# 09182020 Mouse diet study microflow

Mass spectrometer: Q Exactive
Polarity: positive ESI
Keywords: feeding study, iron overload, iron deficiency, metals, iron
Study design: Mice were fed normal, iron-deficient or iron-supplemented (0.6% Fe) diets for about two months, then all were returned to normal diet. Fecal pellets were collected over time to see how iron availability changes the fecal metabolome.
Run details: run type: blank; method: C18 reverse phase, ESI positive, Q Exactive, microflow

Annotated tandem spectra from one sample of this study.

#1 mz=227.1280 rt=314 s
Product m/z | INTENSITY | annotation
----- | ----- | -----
123.0807 | 100 | 
169.0861 | 55 | C9H13O3+
121.1014 | 54 | 
109.0652 | 43 | C7H9O+
149.0962 | 33 | C10H13O+
107.0858 | 23 | C8H11+
191.1069 | 23 | C12H15O2+
95.0861 | 22 | C7H11+
163.1116 | 21 | C11H15O+
113.0601 | 20 | C6H9O2+
167.1066 | 20 | C10H15O2+
227.1273 | 19 | C12H19O4+ precursor
109.1015 | 19 | C8H13+
135.0806 | 18 | C9H11O+
Assignment: C12H19O4+; most likely C12H18O4 as [M+H]+. No structure assigned. Confidence 0.83.

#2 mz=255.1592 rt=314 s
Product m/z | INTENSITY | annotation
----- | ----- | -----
195.1380 | 100 | C12H19O2+
109.1016 | 23 | C8H13+
137.0962 | 21 | 
123.0807 | 19 | 
95.0861 | 15 | C7H11+
139.0755 | 14 | C8H11O2+
255.1587 | 14 | C14H23O4+ precursor
121.1015 | 14 | 
149.1326 | 13 | C11H17+
151.1483 | 12 | C11H19+
172.9895 | 10 | 
97.0653 | 10 | C6H9O+
159.1170 | 8 | C12H15+
167.1432 | 8 | C11H19O+
Assignment: Ion formula C14H23O4+; adduct and structure open. Confidence 0.99.

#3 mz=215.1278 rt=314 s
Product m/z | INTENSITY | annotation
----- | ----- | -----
123.0807 | 100 | 
97.0653 | 64 | C6H9O+
95.0861 | 32 | C7H11+
109.1016 | 16 | C8H13+
99.0445 | 13 | C5H7O2+
121.1013 | 12 | 
137.0962 | 12 | 
151.1484 | 10 | 
215.1250 | 8 | 
81.0705 | 7 | C6H9+
101.0601 | 6 | C5H9O2+
79.0549 | 5 | C6H7+
109.0651 | 5 | C7H9O+
161.1326 | 5 | 
Assignment: C11H19O4+; most likely C11H18O4 as [M+H]+. No structure assigned. Confidence 0.91.

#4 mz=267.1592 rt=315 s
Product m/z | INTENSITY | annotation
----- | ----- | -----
123.0807 | 100 | 
109.0652 | 40 | C7H9O+
169.0861 | 39 | C9H13O3+
121.1015 | 37 | 
267.1585 | 36 | C15H23O4+ precursor
209.1170 | 30 | C12H17O3+
95.0861 | 29 | C7H11+
109.1016 | 28 | C8H13+
97.0653 | 25 | C6H9O+
107.0860 | 22 | C8H11+
119.0859 | 22 | C9H11+
137.0962 | 22 | 
113.0603 | 21 | C6H9O2+
133.1014 | 20 | C10H13+
Assignment: Ion formula C15H23O4+; adduct and structure open. Confidence 1.00.

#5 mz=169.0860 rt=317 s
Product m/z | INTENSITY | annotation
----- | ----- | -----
109.0652 | 100 | C7H9O+
123.0807 | 45 | 
81.0706 | 37 | C6H9+
111.0445 | 25 | C6H7O2+
169.0861 | 20 | C9H13O3+ precursor
127.0756 | 13 | C7H11O2+
95.0861 | 8 | C7H11+
123.1170 | 7 | 
79.0549 | 7 | C6H7+
109.1016 | 6 | 
151.0755 | 5 | C9H11O2+
99.0810 | 4 | C6H11O+
151.1119 | 4 | 
113.0601 | 4 | 
Assignment: Ion formula C9H13O3+; adduct and structure open. Confidence 1.00.

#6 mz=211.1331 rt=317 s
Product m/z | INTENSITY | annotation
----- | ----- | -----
151.1120 | 100 | C10H15O+
123.0807 | 48 | 
193.1225 | 45 | C12H17O2+
109.1017 | 37 | C8H13+
107.0860 | 34 | C8H11+
147.1170 | 33 | C11H15+
169.9900 | 32 | 
123.1172 | 29 | 
137.0963 | 27 | 
146.9741 | 27 | 
211.1320 | 26 | C12H19O3+ precursor
111.0809 | 26 | C7H11O+
109.0652 | 25 | C7H9O+
95.0862 | 25 | C7H11+
Assignment: C12H19O3+; most likely C12H18O3 as [M+H]+. No structure assigned. Confidence 0.91.

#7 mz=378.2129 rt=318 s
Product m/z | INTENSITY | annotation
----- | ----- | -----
97.0654 | 100 | C6H9O+
111.0808 | 81 | C7H11O+
99.0446 | 50 | C5H7O2+
115.0758 | 34 | C6H11O2+
113.0602 | 33 | C6H9O2+
123.0810 | 30 | 
95.0860 | 29 | C7H11+
155.1071 | 24 | C9H15O2+
101.0604 | 23 | C5H9O2+
137.0962 | 22 | 
85.0656 | 17 | C5H9O+
109.1016 | 16 | C8H13+
95.0498 | 15 | C6H7O+
93.0707 | 14 | C7H9+
Assignment: Ion formula C17H32NO8+; adduct and structure open. Confidence 0.95.
Possible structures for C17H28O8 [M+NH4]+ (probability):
  C(OCC(COCC1CO1)(COCC1CO1)COCC1CO1)C1CO1 (0.25)
  other (0.75)

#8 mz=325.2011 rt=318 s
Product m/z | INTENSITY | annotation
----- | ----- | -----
123.0808 | 100 | 
121.1015 | 64 | 
169.0862 | 47 | C9H13O3+
109.0652 | 43 | C7H9O+
267.1590 | 41 | C15H23O4+
97.0653 | 31 | C6H9O+
163.1117 | 30 | C11H15O+
109.1016 | 29 | C8H13+
137.0963 | 27 | 
95.0861 | 24 | C7H11+
113.0601 | 24 | C6H9O2+
111.0808 | 21 | C7H11O+
139.1118 | 20 | C9H15O+
185.1327 | 17 | 
Assignment: Ion formula C18H29O5+; adduct and structure open. Confidence 0.99.

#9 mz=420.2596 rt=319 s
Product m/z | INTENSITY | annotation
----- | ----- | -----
97.0654 | 100 | C6H9O+
99.0446 | 83 | C5H7O2+
123.0808 | 52 | 
113.0601 | 37 | C6H9O2+
95.0862 | 33 | C7H11+
111.0809 | 31 | C7H11O+
101.0602 | 30 | C5H9O2+
109.1015 | 23 | C8H13+
115.0759 | 21 | C6H11O2+
137.0964 | 19 | 
155.1066 | 16 | C9H15O2+
109.0653 | 16 | C7H9O+
157.0856 | 14 | C8H13O3+
99.0808 | 13 | C6H11O+
Assignment: C20H38NO8+; most likely C20H34O8 as [M+NH4]+. No structure assigned. Confidence 0.92.

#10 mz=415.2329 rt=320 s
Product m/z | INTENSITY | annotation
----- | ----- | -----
97.0653 | 100 | C6H9O+
123.0808 | 64 | 
113.0601 | 48 | C6H9O2+
95.0862 | 34 | C7H11+
109.0652 | 29 | C7H9O+
99.0446 | 29 | C5H7O2+
115.0759 | 28 | C6H11O2+
137.0963 | 26 | 
111.0810 | 25 | C7H11O+
101.0601 | 23 | C5H9O2+
121.1016 | 20 | 
109.1017 | 18 | C8H13+
81.0706 | 17 | C6H9+
123.0419 | 16 | 
Assignment: C21H35O8+; most likely C21H34O8 as [M+H]+. No structure assigned. Confidence 0.85.

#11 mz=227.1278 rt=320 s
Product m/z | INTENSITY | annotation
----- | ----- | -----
123.0807 | 100 | 
169.0861 | 61 | C9H13O3+
121.1015 | 53 | 
109.0652 | 46 | C7H9O+
149.0962 | 34 | C10H13O+
95.0861 | 25 | C7H11+
167.1068 | 22 | C10H15O2+
107.0860 | 21 | C8H11+
163.1119 | 21 | C11H15O+
109.1016 | 20 | C8H13+
227.1276 | 20 | C12H19O4+ precursor
113.0601 | 20 | C6H9O2+
191.1068 | 19 | C12H15O2+
123.1171 | 17 | 
Assignment: C12H19O4+; most likely C12H18O4 as [M+H]+. No structure assigned. Confidence 0.84.

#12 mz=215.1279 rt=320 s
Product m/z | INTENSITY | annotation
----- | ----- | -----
123.0807 | 100 | 
97.0653 | 64 | C6H9O+
95.0861 | 29 | C7H11+
109.1017 | 17 | C8H13+
99.0446 | 14 | C5H7O2+
121.1014 | 13 | 
137.0963 | 11 | 
151.1482 | 8 | 
101.0602 | 8 | C5H9O2+
215.1259 | 8 | 
109.0651 | 7 | C7H9O+
81.0706 | 6 | C6H9+
123.1168 | 5 | 
139.0754 | 5 | C8H11O2+
Assignment: C11H19O4+; most likely C11H18O4 as [M+H]+. No structure assigned. Confidence 0.92.

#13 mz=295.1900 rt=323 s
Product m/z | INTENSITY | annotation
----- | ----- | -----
123.0807 | 100 | 
97.0653 | 44 | C6H9O+
109.1016 | 43 | C8H13+
137.0962 | 40 | 
99.0446 | 34 | C5H7O2+
121.1014 | 34 | 
95.0861 | 32 | C7H11+
295.1891 | 29 | C17H27O4+ precursor
159.1168 | 28 | C12H15+
149.1328 | 25 | C11H17+
254.0236 | 25 | 
119.0858 | 24 | C9H11+
179.1066 | 22 | C11H15O2+
107.0860 | 20 | C8H11+
Assignment: Ion formula C17H27O4+; adduct and structure open. Confidence 0.99.

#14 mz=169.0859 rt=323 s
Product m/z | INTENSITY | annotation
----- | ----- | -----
109.0652 | 100 | C7H9O+
123.0807 | 45 | 
81.0705 | 37 | C6H9+
111.0444 | 26 | C6H7O2+
169.0860 | 20 | C9H13O3+ precursor
127.0756 | 14 | C7H11O2+
79.0549 | 6 | C6H7+
123.1170 | 6 | 
95.0861 | 6 | C7H11+
151.0755 | 6 | C9H11O2+
109.1015 | 5 | 
99.0810 | 4 | C6H11O+
141.0912 | 4 | 
Assignment: Ion formula C9H13O3+; adduct and structure open. Confidence 1.00.

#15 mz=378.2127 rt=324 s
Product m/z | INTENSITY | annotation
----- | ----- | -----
97.0654 | 100 | C6H9O+
111.0809 | 57 | C7H11O+
99.0446 | 55 | C5H7O2+
113.0601 | 32 | C6H9O2+
123.0808 | 31 | 
95.0862 | 29 | C7H11+
115.0757 | 25 | C6H11O2+
101.0601 | 20 | C5H9O2+
93.0704 | 16 | C7H9+
137.0959 | 16 | 
85.0655 | 15 | C5H9O+
109.1015 | 15 | C8H13+
95.0499 | 14 | C6H7O+
79.0549 | 12 | C6H7+
Assignment: Ion formula C17H32NO8+; adduct and structure open. Confidence 0.95.
Possible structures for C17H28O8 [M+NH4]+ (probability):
  C(OCC(COCC1CO1)(COCC1CO1)COCC1CO1)C1CO1 (0.25)
  other (0.75)

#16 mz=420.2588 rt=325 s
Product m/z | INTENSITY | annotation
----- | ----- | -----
97.0653 | 100 | C6H9O+
99.0445 | 90 | C5H7O2+
123.0807 | 56 | 
113.0602 | 48 | C6H9O2+
95.0861 | 38 | C7H11+
111.0810 | 36 | C7H11O+
101.0602 | 29 | C5H9O2+
115.0758 | 23 | C6H11O2+
109.1012 | 22 | C8H13+
109.0652 | 21 | C7H9O+
95.0496 | 17 | C6H7O+
99.0810 | 15 | C6H11O+
93.0703 | 15 | C7H9+
157.0860 | 14 | C8H13O3+
Assignment: C20H38NO8+; most likely C20H34O8 as [M+NH4]+. No structure assigned. Confidence 0.92.

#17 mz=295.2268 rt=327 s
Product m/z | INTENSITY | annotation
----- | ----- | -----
123.0807 | 100 | 
295.2268 | 92 | C18H31O3+ precursor
277.2164 | 73 | C18H29O2+
109.1016 | 73 | C8H13+
149.1326 | 71 | C11H17+
97.0653 | 58 | C6H9O+
137.0962 | 52 | 
121.1014 | 48 | 
95.0861 | 45 | C7H11+
107.0860 | 41 | C8H11+
119.0859 | 29 | C9H11+
123.1170 | 29 | 
159.1169 | 26 | C12H15+
99.0445 | 25 | C5H7O2+
Assignment: Ion formula C18H31O3+; adduct and structure open. Confidence 1.00.

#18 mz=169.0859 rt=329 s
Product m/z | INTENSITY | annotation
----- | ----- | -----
109.0652 | 100 | C7H9O+
123.0807 | 45 | 
81.0706 | 35 | C6H9+
111.0444 | 26 | C6H7O2+
169.0861 | 20 | C9H13O3+ precursor
127.0756 | 13 | C7H11O2+
79.0549 | 7 | C6H7+
95.0861 | 6 | C7H11+
151.0755 | 5 | C9H11O2+
123.1170 | 5 | 
109.1016 | 5 | 
99.0810 | 4 | C6H11O+
141.0912 | 4 | 
Assignment: Ion formula C9H13O3+; adduct and structure open. Confidence 1.00.

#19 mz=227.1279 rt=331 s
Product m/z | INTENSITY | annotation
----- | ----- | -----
123.0807 | 100 | 
169.0860 | 59 | C9H13O3+
121.1015 | 57 | 
109.0652 | 44 | C7H9O+
149.0963 | 35 | C10H13O+
95.0861 | 28 | C7H11+
107.0859 | 25 | C8H11+
109.1016 | 25 | C8H13+
123.1170 | 22 | 
191.1068 | 21 | C12H15O2+
163.1118 | 20 | C11H15O+
167.1068 | 20 | C10H15O2+
191.1797 | 19 | 
227.1272 | 19 | C12H19O4+ precursor
Assignment: C12H19O4+; most likely C12H18O4 as [M+H]+. No structure assigned. Confidence 0.74.

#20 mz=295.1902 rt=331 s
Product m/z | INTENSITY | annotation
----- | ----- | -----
295.1905 | 100 | C17H27O4+ precursor
123.0807 | 93 | 
277.1801 | 73 | C17H25O3+
221.1174 | 67 | C13H17O3+
109.1016 | 59 | C8H13+
137.0963 | 50 | 
149.1326 | 42 | C11H17+
239.1278 | 42 | C13H19O4+
97.0654 | 39 | C6H9O+
137.0598 | 38 | C8H9O2+
121.1015 | 37 | 
119.0858 | 36 | C9H11+
95.0861 | 36 | C7H11+
107.0860 | 33 | C8H11+
Assignment: Ion formula C17H27O4+; adduct and structure open. Confidence 0.99.

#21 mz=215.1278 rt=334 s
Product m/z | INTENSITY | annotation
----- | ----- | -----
123.0808 | 100 | 
97.0653 | 68 | C6H9O+
95.0861 | 30 | C7H11+
109.1015 | 17 | C8H13+
99.0445 | 14 | C5H7O2+
137.0964 | 12 | 
121.1015 | 11 | 
215.1269 | 10 | C11H19O4+ precursor
151.1486 | 7 | 
109.0651 | 7 | C7H9O+
101.0601 | 6 | C5H9O2+
81.0704 | 6 | C6H9+
179.1069 | 6 | C11H15O2+
155.1071 | 5 | C9H15O2+
Assignment: C11H19O4+; most likely C11H18O4 as [M+H]+. No structure assigned. Confidence 0.93.

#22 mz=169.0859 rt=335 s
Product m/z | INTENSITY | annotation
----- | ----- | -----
109.0652 | 100 | C7H9O+
123.0807 | 45 | 
81.0706 | 36 | C6H9+
111.0444 | 26 | C6H7O2+
169.0860 | 21 | C9H13O3+ precursor
127.0756 | 13 | C7H11O2+
79.0549 | 6 | C6H7+
95.0861 | 6 | C7H11+
109.1015 | 6 | 
123.1170 | 6 | 
151.0754 | 6 | C9H11O2+
99.0809 | 4 | 
141.0911 | 4 | 
Assignment: Ion formula C9H13O3+; adduct and structure open. Confidence 1.00.

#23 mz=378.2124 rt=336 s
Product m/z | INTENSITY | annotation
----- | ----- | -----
97.0653 | 100 | C6H9O+
111.0809 | 70 | C7H11O+
99.0445 | 66 | C5H7O2+
123.0807 | 42 | 
115.0758 | 39 | C6H11O2+
113.0601 | 37 | C6H9O2+
101.0602 | 32 | C5H9O2+
95.0860 | 32 | C7H11+
137.0966 | 20 | 
85.0654 | 20 | C5H9O+
83.0498 | 17 | C5H7O+
93.0704 | 15 | C7H9+
109.0652 | 15 | C7H9O+
95.0496 | 13 | C6H7O+
Assignment: Ion formula C17H32NO8+; adduct and structure open. Confidence 0.95.
Possible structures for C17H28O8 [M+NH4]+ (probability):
  C(OCC(COCC1CO1)(COCC1CO1)COCC1CO1)C1CO1 (0.25)
  other (0.75)

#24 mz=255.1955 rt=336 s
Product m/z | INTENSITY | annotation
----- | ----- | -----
237.1850 | 100 | C15H25O2+
121.1014 | 51 | 
219.1745 | 46 | C15H23O+
109.1016 | 45 | C8H13+
123.0808 | 45 | 
191.1796 | 45 | C14H23+
137.0962 | 42 | 
95.0861 | 39 | C7H11+
125.0964 | 34 | 
107.0860 | 33 | C8H11+
172.9896 | 28 | 
161.1327 | 26 | C12H17+
97.0653 | 24 | C6H9O+
135.1170 | 22 | 
Assignment: Ion formula C15H27O3+; adduct and structure open. Confidence 1.00.

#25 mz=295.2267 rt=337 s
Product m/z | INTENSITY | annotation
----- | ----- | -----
123.0807 | 100 | 
109.1015 | 83 | C8H13+
95.0861 | 48 | C7H11+
97.0653 | 46 | C6H9O+
277.2162 | 45 | C18H29O2+
295.2265 | 45 | C18H31O3+ precursor
137.0962 | 44 | 
121.1015 | 34 | 
99.0445 | 34 | C5H7O2+
107.0861 | 33 | C8H11+
149.1325 | 33 | C11H17+
123.1170 | 31 | 
119.0858 | 29 | C9H11+
254.0235 | 28 | 
Assignment: Ion formula C18H31O3+; adduct and structure open. Confidence 1.00.

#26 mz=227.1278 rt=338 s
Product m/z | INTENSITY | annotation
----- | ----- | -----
123.0807 | 100 | 
121.1015 | 72 | 
169.0860 | 68 | C9H13O3+
186.1854 | 60 | 
109.0652 | 49 | C7H9O+
95.0861 | 48 | C7H11+
109.1016 | 41 | C8H13+
123.1171 | 39 | 
149.0963 | 39 | C10H13O+
191.1795 | 38 | 
151.1483 | 38 | 
107.0859 | 33 | C8H11+
135.1170 | 31 | 
81.0706 | 26 | C6H9+
Assignment: C12H19O4+; most likely C12H18O4 as [M+H]+. No structure assigned. Confidence 0.74.

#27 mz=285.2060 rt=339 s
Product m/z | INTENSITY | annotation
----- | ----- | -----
221.1901 | 100 | C15H25O+
267.1956 | 73 | C16H27O3+
123.0808 | 72 | 
109.1017 | 66 | C8H13+
97.0653 | 60 | C6H9O+
95.0861 | 59 | C7H11+
249.1852 | 51 | C16H25O2+
203.1797 | 50 | C15H23+
137.0964 | 49 | 
113.0602 | 48 | C6H9O2+
111.0808 | 41 | C7H11O+
151.1119 | 40 | C10H15O+
121.1016 | 35 | 
107.0861 | 32 | C8H11+
Assignment: Ion formula C16H29O4+; adduct and structure open. Confidence 0.99.

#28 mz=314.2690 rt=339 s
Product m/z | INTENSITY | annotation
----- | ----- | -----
279.2319 | 100 | C18H31O2+
172.1333 | 84 | C9H18NO2+
296.2585 | 62 | C18H34NO2+
109.1016 | 55 | C8H13+
127.1120 | 49 | C8H15O+
173.1175 | 39 | C9H17O3+
135.1170 | 37 | 
187.1330 | 34 | C10H19O3+
153.1275 | 31 | C10H17O+
155.1067 | 30 | C9H15O2+
123.1171 | 30 | 
170.1540 | 26 | C10H20NO+
81.0705 | 26 | C6H9+
95.0861 | 23 | C7H11+
Assignment: Ion formula C18H36NO3+; adduct and structure open. Likely class: Fatty Acyls. Confidence 1.00.

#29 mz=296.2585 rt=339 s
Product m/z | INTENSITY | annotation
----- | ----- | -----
279.2321 | 100 | C18H31O2+
135.1170 | 41 | 
109.1016 | 40 | C8H13+
153.1276 | 40 | C10H17O+
95.0861 | 39 | C7H11+
81.0706 | 37 | C6H9+
127.1120 | 37 | C8H15O+
261.2214 | 33 | C18H29O+
296.2585 | 32 | C18H34NO2+ precursor
107.0860 | 21 | C8H11+
93.0705 | 21 | C7H9+
121.1015 | 20 | 
83.0862 | 17 | C6H11+
243.2109 | 13 | C18H27+
Assignment: Ion formula C18H34NO2+; adduct and structure open. Confidence 1.00.

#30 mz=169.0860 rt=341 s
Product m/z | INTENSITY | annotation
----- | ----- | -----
109.0652 | 100 | C7H9O+
123.0807 | 46 | 
81.0706 | 35 | C6H9+
111.0445 | 26 | C6H7O2+
169.0861 | 21 | C9H13O3+ precursor
127.0756 | 15 | C7H11O2+
109.1016 | 6 | 
95.0861 | 6 | C7H11+
79.0549 | 6 | C6H7+
151.0755 | 5 | C9H11O2+
123.1170 | 5 | 
99.0809 | 5 | C6H11O+
141.0911 | 3 | 
Assignment: Ion formula C9H13O3+; adduct and structure open. Confidence 1.00.

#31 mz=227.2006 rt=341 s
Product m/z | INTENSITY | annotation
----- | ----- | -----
121.1015 | 100 | 
95.0861 | 99 | C7H11+
109.1016 | 97 | C8H13+
191.1796 | 89 | C14H23+
151.1483 | 86 | C11H19+
123.0807 | 80 | 
135.1170 | 62 | 
169.0861 | 58 | 
149.1327 | 58 | C11H17+
123.1171 | 54 | 
186.1854 | 49 | 
107.0860 | 49 | C8H11+
109.0652 | 41 | C7H9O+
83.0862 | 34 | C6H11+
Assignment: Ion formula C14H27O2+; adduct and structure open. Confidence 1.00.

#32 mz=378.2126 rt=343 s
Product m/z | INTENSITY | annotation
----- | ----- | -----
97.0653 | 100 | C6H9O+
111.0808 | 61 | C7H11O+
99.0446 | 57 | C5H7O2+
123.0808 | 38 | 
115.0757 | 36 | C6H11O2+
101.0602 | 34 | C5H9O2+
95.0860 | 30 | C7H11+
113.0599 | 30 | C6H9O2+
109.0653 | 19 | C7H9O+
137.0963 | 18 | 
85.0653 | 17 | C5H9O+
109.1018 | 15 | C8H13+
81.0707 | 13 | C6H9+
141.0913 | 13 | C8H13O2+
Assignment: Ion formula C17H32NO8+; adduct and structure open. Confidence 0.95.
Possible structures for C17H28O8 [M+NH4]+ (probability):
  C(OCC(COCC1CO1)(COCC1CO1)COCC1CO1)C1CO1 (0.25)
  other (0.75)

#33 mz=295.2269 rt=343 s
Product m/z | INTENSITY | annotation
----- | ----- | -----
123.0807 | 100 | 
295.2267 | 84 | C18H31O3+ precursor
109.1017 | 76 | C8H13+
277.2166 | 60 | C18H29O2+
95.0861 | 55 | C7H11+
137.0963 | 40 | 
121.1014 | 39 | 
107.0860 | 38 | C8H11+
149.1328 | 38 | C11H17+
97.0654 | 37 | C6H9O+
123.1171 | 35 | 
99.0447 | 32 | C5H7O2+
135.1169 | 31 | 
125.0965 | 28 | 
Assignment: Ion formula C18H31O3+; adduct and structure open. Confidence 1.00.
